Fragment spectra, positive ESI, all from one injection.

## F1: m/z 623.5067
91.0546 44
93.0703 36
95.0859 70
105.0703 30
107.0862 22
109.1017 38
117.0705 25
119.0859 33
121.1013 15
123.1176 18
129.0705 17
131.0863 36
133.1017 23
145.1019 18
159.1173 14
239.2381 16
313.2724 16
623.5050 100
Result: The ion is C41H67O4+. Likely class: Glycerolipids. Estimated probability 0.98. Observed at 883 s.
Peak assignments: 623.5050: C41H67O4+ (precursor); 239.2381: C16H31O+; 159.1173: C12H15+; 145.1019: C11H13+; 133.1017: C10H13+; 131.0863: C10H11+; 129.0705: C10H9+; 123.1176: C9H15+; 121.1013: C9H13+; 119.0859: C9H11+; 117.0705: C9H9+; 109.1017: C8H13+; 107.0862: C8H11+; 105.0703: C8H9+; 95.0859: C7H11+; 93.0703: C7H9+; 91.0546: C7H7+

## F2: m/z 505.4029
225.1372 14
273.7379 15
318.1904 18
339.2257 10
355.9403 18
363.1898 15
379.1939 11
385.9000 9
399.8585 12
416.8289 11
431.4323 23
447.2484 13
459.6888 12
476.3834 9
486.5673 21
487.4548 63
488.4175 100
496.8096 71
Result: Not annotated. Observed at 889 s.

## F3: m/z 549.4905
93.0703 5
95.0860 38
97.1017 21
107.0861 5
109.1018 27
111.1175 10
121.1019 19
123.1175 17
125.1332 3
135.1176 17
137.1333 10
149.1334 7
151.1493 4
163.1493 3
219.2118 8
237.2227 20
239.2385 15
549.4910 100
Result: C35H65O4+; most likely C35H66O5 as [M+H-H2O]+. No structure assigned. Likely class: Glycerolipids. Estimated probability 0.92. Observed at 892 s.
Peak assignments: 549.4910: C35H65O4+ (precursor); 239.2385: C16H31O+; 237.2227: C16H29O+; 219.2118: C16H27+; 163.1493: C12H19+; 151.1493: C11H19+; 149.1334: C11H17+; 137.1333: C10H17+; 135.1176: C10H15+; 125.1332: C9H17+; 123.1175: C9H15+; 121.1019: C9H13+; 111.1175: C8H15+; 109.1018: C8H13+; 107.0861: C8H11+; 97.1017: C7H13+; 95.0860: C7H11+; 93.0703: C7H9+

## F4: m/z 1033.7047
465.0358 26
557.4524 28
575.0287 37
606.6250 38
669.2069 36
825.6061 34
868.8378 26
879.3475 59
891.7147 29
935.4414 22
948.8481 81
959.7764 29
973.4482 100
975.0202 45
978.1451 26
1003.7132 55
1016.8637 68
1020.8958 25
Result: Unknown. Observed at 895 s.

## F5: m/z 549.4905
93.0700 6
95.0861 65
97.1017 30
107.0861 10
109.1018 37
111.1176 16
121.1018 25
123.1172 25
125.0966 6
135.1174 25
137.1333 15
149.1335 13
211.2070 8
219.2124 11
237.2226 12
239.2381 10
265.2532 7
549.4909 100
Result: The ion is C35H65O4+. Estimated probability 0.99. Observed at 907 s.
Peak assignments: 549.4909: C35H65O4+ (precursor); 265.2532: C18H33O+; 239.2381: C16H31O+; 237.2226: C16H29O+; 219.2124: C16H27+; 211.2070: C14H27O+; 149.1335: C11H17+; 137.1333: C10H17+; 135.1174: C10H15+; 125.0966: C8H13O+; 123.1172: C9H15+; 121.1018: C9H13+; 111.1176: C8H15+; 109.1018: C8H13+; 107.0861: C8H11+; 97.1017: C7H13+; 95.0861: C7H11+; 93.0700: C7H9+

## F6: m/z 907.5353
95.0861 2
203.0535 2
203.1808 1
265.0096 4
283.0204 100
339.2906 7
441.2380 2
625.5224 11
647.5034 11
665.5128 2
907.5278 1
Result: C47H81NaO13P+; most likely C47H81O13P as [M+Na]+. No structure assigned. Likely class: Glycerophospholipids. Estimated probability 0.98. Observed at 915 s.
Peak assignments: 907.5278: C47H81NaO13P+ (precursor); 625.5224: C41H69O4+; 339.2906: C21H39O3+; 283.0204: C6H13NaO9P+

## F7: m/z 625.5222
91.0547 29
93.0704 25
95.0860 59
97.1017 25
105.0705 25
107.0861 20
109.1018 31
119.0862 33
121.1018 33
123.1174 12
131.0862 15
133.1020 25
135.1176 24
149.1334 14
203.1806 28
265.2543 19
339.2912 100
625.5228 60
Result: C41H69O4+; most likely C41H70O5 as [M+H-H2O]+. No structure assigned. Estimated probability 0.98. Observed at 919 s.
Peak assignments: 625.5228: C41H69O4+ (precursor); 339.2912: C21H39O3+; 265.2543: C18H33O+; 203.1806: C15H23+; 149.1334: C11H17+; 135.1176: C10H15+; 133.1020: C10H13+; 131.0862: C10H11+; 123.1174: C9H15+; 121.1018: C9H13+; 119.0862: C9H11+; 109.1018: C8H13+; 107.0861: C8H11+; 105.0705: C8H9+; 97.1017: C7H13+; 95.0860: C7H11+; 93.0704: C7H9+; 91.0547: C7H7+

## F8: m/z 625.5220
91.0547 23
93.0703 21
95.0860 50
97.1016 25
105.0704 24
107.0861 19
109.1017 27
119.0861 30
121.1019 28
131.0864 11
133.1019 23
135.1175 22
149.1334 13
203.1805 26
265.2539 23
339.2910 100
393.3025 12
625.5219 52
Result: C41H69O4+; most likely C41H70O5 as [M+H-H2O]+. No structure assigned. Likely class: Glycerolipids. Estimated probability 0.98. Observed at 929 s.
Peak assignments: 625.5219: C41H69O4+ (precursor); 393.3025: C24H41O4+; 339.2910: C21H39O3+; 265.2539: C18H33O+; 203.1805: C15H23+; 149.1334: C11H17+; 135.1175: C10H15+; 133.1019: C10H13+; 131.0864: C10H11+; 121.1019: C9H13+; 119.0861: C9H11+; 109.1017: C8H13+; 107.0861: C8H11+; 105.0704: C8H9+; 97.1016: C7H13+; 95.0860: C7H11+; 93.0703: C7H9+; 91.0547: C7H7+

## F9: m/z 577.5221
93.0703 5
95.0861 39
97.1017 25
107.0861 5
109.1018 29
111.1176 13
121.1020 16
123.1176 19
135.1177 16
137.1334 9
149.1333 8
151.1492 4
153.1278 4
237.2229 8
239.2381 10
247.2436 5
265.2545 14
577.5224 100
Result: The ion is C37H69O4+. Likely class: Glycerolipids. Estimated probability 1.00. Observed at 930 s.
Peak assignments: 577.5224: C37H69O4+ (precursor); 265.2545: C18H33O+; 247.2436: C18H31+; 239.2381: C16H31O+; 237.2229: C16H29O+; 153.1278: C10H17O+; 151.1492: C11H19+; 149.1333: C11H17+; 137.1334: C10H17+; 135.1177: C10H15+; 123.1176: C9H15+; 121.1020: C9H13+; 111.1176: C8H15+; 109.1018: C8H13+; 107.0861: C8H11+; 97.1017: C7H13+; 95.0861: C7H11+; 93.0703: C7H9+

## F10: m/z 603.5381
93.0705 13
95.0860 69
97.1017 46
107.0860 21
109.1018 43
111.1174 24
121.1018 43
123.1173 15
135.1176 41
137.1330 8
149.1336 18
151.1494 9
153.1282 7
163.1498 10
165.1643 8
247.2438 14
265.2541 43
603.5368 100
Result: C39H71O4+; most likely C39H72O5 as [M+H-H2O]+. No structure assigned. Estimated probability 0.96. Observed at 940 s.
Peak assignments: 603.5368: C39H71O4+ (precursor); 265.2541: C18H33O+; 247.2438: C18H31+; 165.1643: C12H21+; 163.1498: C12H19+; 153.1282: C10H17O+; 151.1494: C11H19+; 149.1336: C11H17+; 137.1330: C10H17+; 135.1176: C10H15+; 123.1173: C9H15+; 121.1018: C9H13+; 111.1174: C8H15+; 109.1018: C8H13+; 107.0860: C8H11+; 97.1017: C7H13+; 95.0860: C7H11+; 93.0705: C7H9+

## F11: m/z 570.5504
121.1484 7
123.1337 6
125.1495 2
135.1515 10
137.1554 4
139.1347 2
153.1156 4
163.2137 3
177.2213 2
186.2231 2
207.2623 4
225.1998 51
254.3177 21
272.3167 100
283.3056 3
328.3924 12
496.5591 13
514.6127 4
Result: No confident match or formula. Observed at 946 s.

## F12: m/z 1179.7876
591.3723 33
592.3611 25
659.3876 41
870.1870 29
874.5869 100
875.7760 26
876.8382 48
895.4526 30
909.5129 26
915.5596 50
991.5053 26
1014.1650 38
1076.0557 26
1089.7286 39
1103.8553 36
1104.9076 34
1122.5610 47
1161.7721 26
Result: Unassigned. Observed at 953 s.

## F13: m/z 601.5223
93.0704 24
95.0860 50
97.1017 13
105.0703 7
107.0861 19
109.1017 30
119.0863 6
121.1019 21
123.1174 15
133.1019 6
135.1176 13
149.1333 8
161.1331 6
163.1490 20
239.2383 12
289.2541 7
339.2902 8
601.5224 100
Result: C39H69O4+; most likely C39H70O5 as [M+H-H2O]+. No structure assigned. Likely class: Glycerolipids. Estimated probability 0.96. Observed at 959 s.
Peak assignments: 601.5224: C39H69O4+ (precursor); 339.2902: C21H39O3+; 289.2541: C20H33O+; 239.2383: C16H31O+; 163.1490: C12H19+; 161.1331: C12H17+; 149.1333: C11H17+; 135.1176: C10H15+; 133.1019: C10H13+; 123.1174: C9H15+; 121.1019: C9H13+; 119.0863: C9H11+; 109.1017: C8H13+; 107.0861: C8H11+; 105.0703: C8H9+; 97.1017: C7H13+; 95.0860: C7H11+; 93.0704: C7H9+

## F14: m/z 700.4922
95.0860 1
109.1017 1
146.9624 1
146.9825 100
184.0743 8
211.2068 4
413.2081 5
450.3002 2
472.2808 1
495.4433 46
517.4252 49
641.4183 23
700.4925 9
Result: Level 3: C36H72NO8P | [M+Na]+ | PC 28:0 or isomer. Only the total of carbons and double bonds is known. Observed at 964 s.
Peak assignments: 700.4925: C36H72NNaO8P+ (precursor); 517.4252: C31H58NaO4+ (C5H14NO4P lost); 495.4433: C31H59O4+; 472.2808: C22H44NNaO6P+; 450.3002: C22H45NO6P+; 413.2081: C19H35NaO6P+; 211.2068: C14H27O+; 146.9825: C2H5NaO4P+; 109.1017: C8H13+; 95.0860: C7H11+

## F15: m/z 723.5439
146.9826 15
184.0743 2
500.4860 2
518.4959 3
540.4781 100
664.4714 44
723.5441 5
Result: [M+Na]+ of SM 34:2;O2, C39H77N2O6P. Estimated probability 0.98. Observed at 990 s.
Peak assignments: 723.5441: C39H77N2NaO6P+ (precursor); 664.4714: C36H68NNaO6P+ (C3H9N lost); 540.4781: C34H63NNaO2+ (C5H14NO4P lost); 146.9826: C2H5NaO4P+

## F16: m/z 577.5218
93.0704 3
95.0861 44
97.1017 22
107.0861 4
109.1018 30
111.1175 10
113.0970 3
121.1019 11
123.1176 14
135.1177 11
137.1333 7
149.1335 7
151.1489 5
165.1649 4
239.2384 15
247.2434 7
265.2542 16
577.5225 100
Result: The ion is C37H69O4+. Likely class: Glycerolipids. Estimated probability 1.00. Observed at 1002 s.
Peak assignments: 577.5225: C37H69O4+ (precursor); 265.2542: C18H33O+; 247.2434: C18H31+; 239.2384: C16H31O+; 165.1649: C12H21+; 151.1489: C11H19+; 149.1335: C11H17+; 137.1333: C10H17+; 135.1177: C10H15+; 123.1176: C9H15+; 121.1019: C9H13+; 113.0970: C7H13O+; 111.1175: C8H15+; 109.1018: C8H13+; 107.0861: C8H11+; 97.1017: C7H13+; 95.0861: C7H11+; 93.0704: C7H9+

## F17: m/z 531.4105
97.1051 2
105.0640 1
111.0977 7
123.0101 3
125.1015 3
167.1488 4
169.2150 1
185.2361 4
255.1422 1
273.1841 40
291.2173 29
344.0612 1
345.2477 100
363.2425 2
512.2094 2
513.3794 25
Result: No annotation. Observed at 1006 s.

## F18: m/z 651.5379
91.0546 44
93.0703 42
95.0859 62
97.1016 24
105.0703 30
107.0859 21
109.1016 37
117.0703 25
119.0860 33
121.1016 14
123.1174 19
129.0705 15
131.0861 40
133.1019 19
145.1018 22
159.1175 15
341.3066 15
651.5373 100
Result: C43H71O4+; most likely C43H72O5 as [M+H-H2O]+. No structure assigned. Likely class: Glycerolipids. Estimated probability 0.95. Observed at 1008 s.
Peak assignments: 651.5373: C43H71O4+ (precursor); 341.3066: C21H41O3+; 159.1175: C12H15+; 145.1018: C11H13+; 133.1019: C10H13+; 131.0861: C10H11+; 129.0705: C10H9+; 123.1174: C9H15+; 121.1016: C9H13+; 119.0860: C9H11+; 117.0703: C9H9+; 109.1016: C8H13+; 107.0859: C8H11+; 105.0703: C8H9+; 97.1016: C7H13+; 95.0859: C7H11+; 93.0703: C7H9+; 91.0546: C7H7+

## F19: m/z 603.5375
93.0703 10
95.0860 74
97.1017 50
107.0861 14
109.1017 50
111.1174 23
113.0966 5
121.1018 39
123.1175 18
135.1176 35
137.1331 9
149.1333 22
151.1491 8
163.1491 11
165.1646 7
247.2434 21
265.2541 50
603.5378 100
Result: C39H71O4+; most likely C39H72O5 as [M+H-H2O]+. No structure assigned. Likely class: Glycerolipids. Estimated probability 0.96. Observed at 1015 s.
Peak assignments: 603.5378: C39H71O4+ (precursor); 265.2541: C18H33O+; 247.2434: C18H31+; 165.1646: C12H21+; 163.1491: C12H19+; 151.1491: C11H19+; 149.1333: C11H17+; 137.1331: C10H17+; 135.1176: C10H15+; 123.1175: C9H15+; 121.1018: C9H13+; 113.0966: C7H13O+; 111.1174: C8H15+; 109.1017: C8H13+; 107.0861: C8H11+; 97.1017: C7H13+; 95.0860: C7H11+; 93.0703: C7H9+

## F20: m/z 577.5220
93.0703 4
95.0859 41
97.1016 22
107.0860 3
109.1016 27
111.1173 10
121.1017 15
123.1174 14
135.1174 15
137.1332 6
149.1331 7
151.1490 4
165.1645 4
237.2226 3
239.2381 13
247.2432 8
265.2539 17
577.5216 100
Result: The ion is C37H69O4+. Likely class: Glycerolipids. Estimated probability 1.00. Observed at 1019 s.
Peak assignments: 577.5216: C37H69O4+ (precursor); 265.2539: C18H33O+; 247.2432: C18H31+; 239.2381: C16H31O+; 237.2226: C16H29O+; 165.1645: C12H21+; 151.1490: C11H19+; 149.1331: C11H17+; 137.1332: C10H17+; 135.1174: C10H15+; 123.1174: C9H15+; 121.1017: C9H13+; 111.1173: C8H15+; 109.1016: C8H13+; 107.0860: C8H11+; 97.1016: C7H13+; 95.0859: C7H11+; 93.0703: C7H9+

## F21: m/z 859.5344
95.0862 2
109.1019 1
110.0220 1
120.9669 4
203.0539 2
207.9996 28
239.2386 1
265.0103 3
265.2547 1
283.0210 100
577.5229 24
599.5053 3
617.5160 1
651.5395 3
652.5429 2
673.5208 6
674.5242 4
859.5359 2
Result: [M+Na]+ of PI 34:1, C43H81O13P. Estimated probability 0.98. Observed at 1021 s.
Peak assignments: 859.5359: C43H81NaO13P+ (precursor); 673.5208: C38H74O7P+ (C5H7NaO6 lost); 577.5229: C37H69O4+; 283.0210: C6H13NaO9P+

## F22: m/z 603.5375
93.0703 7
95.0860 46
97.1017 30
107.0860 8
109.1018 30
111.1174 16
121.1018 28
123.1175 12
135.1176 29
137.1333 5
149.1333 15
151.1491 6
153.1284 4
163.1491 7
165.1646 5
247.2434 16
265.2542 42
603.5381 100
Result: C39H71O4+; most likely C39H72O5 as [M+H-H2O]+. No structure assigned. Likely class: Glycerolipids. Estimated probability 0.96. Observed at 1023 s.
Peak assignments: 603.5381: C39H71O4+ (precursor); 265.2542: C18H33O+; 247.2434: C18H31+; 165.1646: C12H21+; 163.1491: C12H19+; 153.1284: C10H17O+; 151.1491: C11H19+; 149.1333: C11H17+; 137.1333: C10H17+; 135.1176: C10H15+; 123.1175: C9H15+; 121.1018: C9H13+; 111.1174: C8H15+; 109.1018: C8H13+; 107.0860: C8H11+; 97.1017: C7H13+; 95.0860: C7H11+; 93.0703: C7H9+

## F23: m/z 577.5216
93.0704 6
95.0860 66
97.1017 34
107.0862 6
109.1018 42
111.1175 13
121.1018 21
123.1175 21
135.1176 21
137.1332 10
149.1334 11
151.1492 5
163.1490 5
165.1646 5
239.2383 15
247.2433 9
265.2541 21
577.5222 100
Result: The ion is C37H69O4+. Estimated probability 1.00. Observed at 1028 s.
Peak assignments: 577.5222: C37H69O4+ (precursor); 265.2541: C18H33O+; 247.2433: C18H31+; 239.2383: C16H31O+; 165.1646: C12H21+; 163.1490: C12H19+; 151.1492: C11H19+; 149.1334: C11H17+; 137.1332: C10H17+; 135.1176: C10H15+; 123.1175: C9H15+; 121.1018: C9H13+; 111.1175: C8H15+; 109.1018: C8H13+; 107.0862: C8H11+; 97.1017: C7H13+; 95.0860: C7H11+; 93.0704: C7H9+

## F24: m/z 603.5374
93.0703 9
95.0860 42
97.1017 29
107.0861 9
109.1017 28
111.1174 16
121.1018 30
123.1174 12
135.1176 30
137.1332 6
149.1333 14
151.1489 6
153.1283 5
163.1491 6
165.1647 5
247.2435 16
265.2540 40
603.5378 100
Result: C39H71O4+; most likely C39H72O5 as [M+H-H2O]+. No structure assigned. Estimated probability 0.96. Observed at 1032 s.
Peak assignments: 603.5378: C39H71O4+ (precursor); 265.2540: C18H33O+; 247.2435: C18H31+; 165.1647: C12H21+; 163.1491: C12H19+; 153.1283: C10H17O+; 151.1489: C11H19+; 149.1333: C11H17+; 137.1332: C10H17+; 135.1176: C10H15+; 123.1174: C9H15+; 121.1018: C9H13+; 111.1174: C8H15+; 109.1017: C8H13+; 107.0861: C8H11+; 97.1017: C7H13+; 95.0860: C7H11+; 93.0703: C7H9+

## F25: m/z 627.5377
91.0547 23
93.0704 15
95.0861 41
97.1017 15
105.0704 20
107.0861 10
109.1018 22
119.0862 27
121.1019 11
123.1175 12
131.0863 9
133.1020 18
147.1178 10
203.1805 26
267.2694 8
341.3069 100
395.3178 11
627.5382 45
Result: The ion is C41H71O4+. Likely class: Glycerolipids. Estimated probability 0.96. Observed at 1034 s.
Peak assignments: 627.5382: C41H71O4+ (precursor); 395.3178: C24H43O4+; 341.3069: C21H41O3+; 267.2694: C18H35O+; 203.1805: C15H23+; 147.1178: C11H15+; 133.1020: C10H13+; 131.0863: C10H11+; 123.1175: C9H15+; 121.1019: C9H13+; 119.0862: C9H11+; 109.1018: C8H13+; 107.0861: C8H11+; 105.0704: C8H9+; 97.1017: C7H13+; 95.0861: C7H11+; 93.0704: C7H9+; 91.0547: C7H7+

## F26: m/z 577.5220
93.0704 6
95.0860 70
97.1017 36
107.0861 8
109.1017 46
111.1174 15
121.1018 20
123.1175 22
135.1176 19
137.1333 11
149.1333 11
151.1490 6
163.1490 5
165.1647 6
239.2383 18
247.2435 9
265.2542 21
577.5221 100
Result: The ion is C37H69O4+. Likely class: Glycerolipids. Estimated probability 1.00. Observed at 1036 s.
Peak assignments: 577.5221: C37H69O4+ (precursor); 265.2542: C18H33O+; 247.2435: C18H31+; 239.2383: C16H31O+; 165.1647: C12H21+; 163.1490: C12H19+; 151.1490: C11H19+; 149.1333: C11H17+; 137.1333: C10H17+; 135.1176: C10H15+; 123.1175: C9H15+; 121.1018: C9H13+; 111.1174: C8H15+; 109.1017: C8H13+; 107.0861: C8H11+; 97.1017: C7H13+; 95.0860: C7H11+; 93.0704: C7H9+

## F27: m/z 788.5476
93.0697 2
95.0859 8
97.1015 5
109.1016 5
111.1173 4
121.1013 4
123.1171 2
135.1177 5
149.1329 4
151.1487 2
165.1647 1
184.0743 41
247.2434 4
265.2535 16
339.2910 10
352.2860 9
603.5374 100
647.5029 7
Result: [M+H]+ of PS 36:2, C42H78NO10P (rule-based lipid annotation). Observed at 1041 s.
Peak assignments: 647.5029: C36H72O7P+ (C6H7NO3 lost); 603.5374: C39H71O4+ (C3H8NO6P lost); 352.2860: C21H38NO3+; 339.2910: C21H39O3+; 265.2535: C18H33O+; 247.2434: C18H31+; 135.1177: C10H15+; 109.1016: C8H13+; 97.1015: C7H13+; 95.0859: C7H11+

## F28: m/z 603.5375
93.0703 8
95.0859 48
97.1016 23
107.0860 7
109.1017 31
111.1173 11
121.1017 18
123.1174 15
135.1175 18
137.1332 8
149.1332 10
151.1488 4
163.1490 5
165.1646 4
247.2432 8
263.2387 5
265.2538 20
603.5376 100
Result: The ion is C39H71O4+. Estimated probability 1.00. Observed at 1043 s.
Peak assignments: 603.5376: C39H71O4+ (precursor); 265.2538: C18H33O+; 263.2387: C18H31O+; 247.2432: C18H31+; 165.1646: C12H21+; 163.1490: C12H19+; 151.1488: C11H19+; 149.1332: C11H17+; 137.1332: C10H17+; 135.1175: C10H15+; 123.1174: C9H15+; 121.1017: C9H13+; 111.1173: C8H15+; 109.1017: C8H13+; 107.0860: C8H11+; 97.1016: C7H13+; 95.0859: C7H11+; 93.0703: C7H9+

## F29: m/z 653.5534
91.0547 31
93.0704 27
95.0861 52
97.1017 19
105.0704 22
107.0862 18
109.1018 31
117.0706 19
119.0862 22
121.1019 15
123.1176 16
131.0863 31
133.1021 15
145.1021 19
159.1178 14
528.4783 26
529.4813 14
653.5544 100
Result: The ion is C43H73O4+. Likely class: Glycerolipids. Estimated probability 0.98. Observed at 1043 s.
Peak assignments: 653.5544: C43H73O4+ (precursor); 159.1178: C12H15+; 145.1021: C11H13+; 133.1021: C10H13+; 131.0863: C10H11+; 123.1176: C9H15+; 121.1019: C9H13+; 119.0862: C9H11+; 117.0706: C9H9+; 109.1018: C8H13+; 107.0862: C8H11+; 105.0704: C8H9+; 97.1017: C7H13+; 95.0861: C7H11+; 93.0704: C7H9+; 91.0547: C7H7+

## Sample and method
Organism: Homo sapiens
Acquired on: LTQ Orbitrap Velos
Material: cells
Time: 48 h
Strain: HEK293T
Treatment: viral protein NSP5 plasmid
Data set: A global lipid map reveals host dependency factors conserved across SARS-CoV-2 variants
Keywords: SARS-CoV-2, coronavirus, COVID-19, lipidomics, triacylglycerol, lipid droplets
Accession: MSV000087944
